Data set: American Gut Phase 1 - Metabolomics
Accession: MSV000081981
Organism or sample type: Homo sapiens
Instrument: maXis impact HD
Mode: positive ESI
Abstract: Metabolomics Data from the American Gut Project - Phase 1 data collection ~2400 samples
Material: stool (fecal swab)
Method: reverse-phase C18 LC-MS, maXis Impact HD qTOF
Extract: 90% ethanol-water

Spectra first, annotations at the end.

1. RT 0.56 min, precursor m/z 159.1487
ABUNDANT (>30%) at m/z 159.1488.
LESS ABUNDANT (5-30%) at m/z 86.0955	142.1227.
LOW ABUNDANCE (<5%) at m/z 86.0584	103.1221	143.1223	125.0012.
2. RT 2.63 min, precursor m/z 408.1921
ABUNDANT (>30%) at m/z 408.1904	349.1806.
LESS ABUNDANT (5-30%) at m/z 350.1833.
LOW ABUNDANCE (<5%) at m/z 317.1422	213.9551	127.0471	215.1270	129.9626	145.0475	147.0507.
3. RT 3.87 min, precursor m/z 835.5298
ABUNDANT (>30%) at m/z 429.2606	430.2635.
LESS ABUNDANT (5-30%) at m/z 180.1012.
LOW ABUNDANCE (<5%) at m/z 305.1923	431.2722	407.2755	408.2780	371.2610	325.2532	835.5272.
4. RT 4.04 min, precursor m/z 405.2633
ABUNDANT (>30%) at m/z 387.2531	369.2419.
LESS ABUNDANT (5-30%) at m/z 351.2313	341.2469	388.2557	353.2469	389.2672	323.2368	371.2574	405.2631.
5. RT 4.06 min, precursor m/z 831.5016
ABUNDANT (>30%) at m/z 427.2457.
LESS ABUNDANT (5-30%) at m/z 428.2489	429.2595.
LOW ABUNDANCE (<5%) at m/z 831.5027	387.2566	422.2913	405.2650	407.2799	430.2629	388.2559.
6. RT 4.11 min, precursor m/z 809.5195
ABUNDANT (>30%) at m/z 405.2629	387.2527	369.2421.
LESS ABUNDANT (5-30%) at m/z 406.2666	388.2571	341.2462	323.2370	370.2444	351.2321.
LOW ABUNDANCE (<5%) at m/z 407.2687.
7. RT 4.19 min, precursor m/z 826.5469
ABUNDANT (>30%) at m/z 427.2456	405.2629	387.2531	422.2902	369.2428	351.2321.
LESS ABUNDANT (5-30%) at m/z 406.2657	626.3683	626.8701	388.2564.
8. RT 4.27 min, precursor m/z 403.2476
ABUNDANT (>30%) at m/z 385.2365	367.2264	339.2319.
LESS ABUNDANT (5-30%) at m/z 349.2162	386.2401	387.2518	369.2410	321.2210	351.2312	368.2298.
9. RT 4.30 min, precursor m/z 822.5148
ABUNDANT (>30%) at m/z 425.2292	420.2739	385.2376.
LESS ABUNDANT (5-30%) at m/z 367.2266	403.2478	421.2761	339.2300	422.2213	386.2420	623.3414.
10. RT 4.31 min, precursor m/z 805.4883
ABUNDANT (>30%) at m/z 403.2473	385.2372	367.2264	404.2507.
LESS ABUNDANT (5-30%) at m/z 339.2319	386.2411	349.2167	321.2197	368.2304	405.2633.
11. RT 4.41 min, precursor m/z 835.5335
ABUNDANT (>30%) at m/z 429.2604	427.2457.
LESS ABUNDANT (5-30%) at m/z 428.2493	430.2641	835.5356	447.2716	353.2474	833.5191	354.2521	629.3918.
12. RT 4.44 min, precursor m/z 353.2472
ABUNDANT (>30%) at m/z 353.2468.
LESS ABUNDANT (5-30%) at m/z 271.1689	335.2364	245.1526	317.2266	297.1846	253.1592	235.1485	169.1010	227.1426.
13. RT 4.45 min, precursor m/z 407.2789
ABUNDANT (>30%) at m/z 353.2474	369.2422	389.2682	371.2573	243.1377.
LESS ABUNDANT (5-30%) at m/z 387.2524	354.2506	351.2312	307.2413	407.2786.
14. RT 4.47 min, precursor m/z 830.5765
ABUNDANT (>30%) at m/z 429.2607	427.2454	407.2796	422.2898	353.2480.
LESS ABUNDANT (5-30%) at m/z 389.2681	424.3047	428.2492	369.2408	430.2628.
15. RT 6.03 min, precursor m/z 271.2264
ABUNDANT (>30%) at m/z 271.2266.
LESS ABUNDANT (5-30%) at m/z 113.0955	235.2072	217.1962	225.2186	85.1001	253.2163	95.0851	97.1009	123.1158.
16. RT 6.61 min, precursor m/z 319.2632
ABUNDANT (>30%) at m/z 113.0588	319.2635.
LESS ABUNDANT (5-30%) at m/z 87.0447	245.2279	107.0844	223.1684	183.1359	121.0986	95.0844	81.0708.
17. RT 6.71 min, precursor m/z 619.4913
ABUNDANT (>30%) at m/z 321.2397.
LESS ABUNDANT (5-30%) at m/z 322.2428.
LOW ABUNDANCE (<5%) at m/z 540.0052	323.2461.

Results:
1 (159.1487): C8H18N2O, seen as [M+H]+; assigned to C3:0 Cadaverine, CCC(=O)NCCCCCN. Class: Carboxylic acids and derivatives.
Possible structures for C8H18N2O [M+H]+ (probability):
C3:0 Cadaverine, CCC(=O)NCCCCCN (0.97)
something else (0.03)
Annotated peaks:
m/z 86.0955 C5H12N+ from *CCCCCN
m/z 103.1221 C5H15N2+ from *NCCCCCN
m/z 142.1227 C8H16NO+ (loss of NH3)
m/z 159.1488 precursor
2 (408.1921): Formula C20H26FN3O5 ([M+H]+), rings plus double bonds: 9. No structure assigned.
Annotated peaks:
m/z 215.1270 C11H19O4+
m/z 408.1904 precursor
3 (835.5298): Ion formula C48H76NaO10+; adduct and structure open. Class: Steroids and steroid derivatives.
Annotated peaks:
m/z 407.2755 C22H40NaO5+
m/z 431.2722 C33H35+
m/z 835.5272 precursor
4 (405.2633): Ion formula C24H37O5+; adduct and structure open. Class: Steroids and steroid derivatives.
Annotated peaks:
m/z 323.2368 C23H31O+ (loss of CH6O4)
m/z 341.2469 C23H33O2+ (loss of CH2O2 + H2O)
m/z 351.2313 C24H31O2+ (loss of 3 H2O)
m/z 369.2419 C24H33O3+ (loss of 2 H2O)
m/z 387.2531 C24H35O4+ (loss of H2O)
m/z 405.2631 precursor
5 (831.5016): Ion formula C48H72NaO10+; adduct and structure open. Class: Steroids and steroid derivatives.
Annotated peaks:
m/z 429.2595 C24H38NaO5+
m/z 831.5027 precursor
6 (809.5195): Ion formula C48H73O10+; adduct and structure open. Class: Steroids and steroid derivatives.
Annotated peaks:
m/z 323.2370 C23H31O+
m/z 341.2462 C23H33O2+
m/z 369.2421 C24H33O3+
m/z 387.2527 C24H35O4+
m/z 405.2629 C24H37O5+
7 (826.5469): Ion formula C48H76NO10+; adduct and structure open. Another ion of the same compound would help confirm this.
Annotated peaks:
m/z 351.2321 C24H31O2+
m/z 369.2428 C27H31N+•
m/z 387.2531 C24H35O4+
m/z 405.2629 C24H37O5+
m/z 422.2902 C24H40NO5+
m/z 427.2456 C26H35O5+
m/z 626.3683 C36H52NO8+
8 (403.2476): C24H34O5, seen as [M+H]+. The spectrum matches Dehydrocholic acid, CC(CCC(=O)O)C1CCC2C3C(=O)CC4CC(=O)CCC4(C)C3CC(=O)C12C (MSI level 2). Class: Lipids and lipid-like molecules > Steroids and steroid derivatives. Possibly an in-source product of 9.
Annotated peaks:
m/z 321.2210 C23H29O+ (loss of CH6O4)
m/z 339.2319 C23H31O2+ (loss of CH2O2 + H2O)
m/z 349.2162 C24H29O2+ (loss of 3 H2O)
m/z 367.2264 C24H31O3+ (loss of 2 H2O)
m/z 385.2365 C24H33O4+ (loss of H2O)
9 (822.5148): Ion formula C48H72NO10+; adduct and structure open. Class: Steroids and steroid derivatives. Another ion of the same compound would help confirm this.
Annotated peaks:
m/z 339.2300 C23H31O2+
m/z 367.2266 C24H31O3+
m/z 385.2376 C27H31NO+•
m/z 403.2478 C24H35O5+
m/z 420.2739 C24H38NO5+
m/z 422.2213 C30H30O2+•
m/z 425.2292 C26H33O5+
10 (805.4883): Ion formula C48H69O10+; adduct and structure open.
Annotated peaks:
m/z 321.2197 C23H29O+
m/z 339.2319 C23H31O2+
m/z 367.2264 C24H31O3+
m/z 385.2372 C24H33O4+
m/z 403.2473 C24H35O5+
m/z 405.2633 C24H37O5+
11 (835.5335): Ion formula C48H76NaO10+; adduct and structure open. Class: Steroids and steroid derivatives.
Annotated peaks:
m/z 353.2474 C24H33O2+
m/z 835.5356 precursor
12 (353.2472): Ion formula C24H33O2+; adduct and structure open. Class: Steroids and steroid derivatives. May be an in-source fragment.
Annotated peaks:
m/z 169.1010 C13H13+
m/z 227.1426 C16H19O+
m/z 245.1526 C16H21O2+
m/z 271.1689 C18H23O2+ (loss of C6H10)
m/z 297.1846 C20H25O2+ (loss of C4H8)
m/z 335.2364 C24H31O+ (loss of H2O)
m/z 353.2468 precursor
13 (407.2789): Ion formula C24H39O5+; adduct and structure open. Class: Steroids and steroid derivatives. May be an in-source fragment of 14.
Annotated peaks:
m/z 307.2413 C23H31+
m/z 353.2474 C24H33O2+ (loss of 3 H2O)
m/z 371.2573 C24H35O3+ (loss of 2 H2O)
m/z 389.2682 C24H37O4+ (loss of H2O)
m/z 407.2786 precursor
14 (830.5765): Ion formula C48H80NO10+; adduct and structure open. Another ion of the same compound would help confirm this.
Annotated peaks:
m/z 369.2408 C24H33O3+
m/z 389.2681 C24H37O4+
m/z 407.2796 C27H37NO2+•
m/z 422.2898 C24H40NO5+
m/z 424.3047 C24H42NO5+
m/z 427.2454 C26H35O5+
m/z 429.2607 C26H37O5+
15 (271.2264): Likely formula C16H30O3 ([M+H]+, ion C16H31O3+).
Possible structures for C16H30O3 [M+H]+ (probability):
10-keto palmitic acid, CCCCCCC(=O)CCCCCCCCC(=O)O (0.27)
something else (0.73)
Annotated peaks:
m/z 85.1001 C6H13+
m/z 95.0851 C7H11+
m/z 97.1009 C7H13+
m/z 113.0955 C7H13O+
m/z 123.1158 C9H15+
m/z 253.2163 C16H29O2+ (loss of H2O)
m/z 271.2266 precursor
16 (319.2632): Ion formula C21H35O2+; adduct and structure open.
Possible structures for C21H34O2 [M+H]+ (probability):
3alpha-hydroxy-5alpha-pregnan-20-one, CC(=O)C1CCC2C3CCC4CC(O)CCC4(C)C3CCC12C (0.25)
CC1CC(=O)CC2CCC3C(CCC4(C)C3CCC4(C)O)C12C (0.11)
5alpha-pregnan-20beta-ol-3-one, CC(O)C1CCC2C3CCC4CC(=O)CCC4(C)C3CCC12C (0.09)
CCC1CCC2C3CCC4CCC(O)C(=O)C4(C)C3CCC12C (0.05)
something else (0.50)
Annotated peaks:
m/z 87.0447 C4H7O2+
m/z 95.0844 C7H11+
m/z 107.0844 C8H11+
m/z 113.0588 C6H9O2+
m/z 223.1684 C14H23O2+ (loss of C7H12)
m/z 319.2635 precursor
17 (619.4913): Ion formula C36H68NaO6+; adduct and structure open.
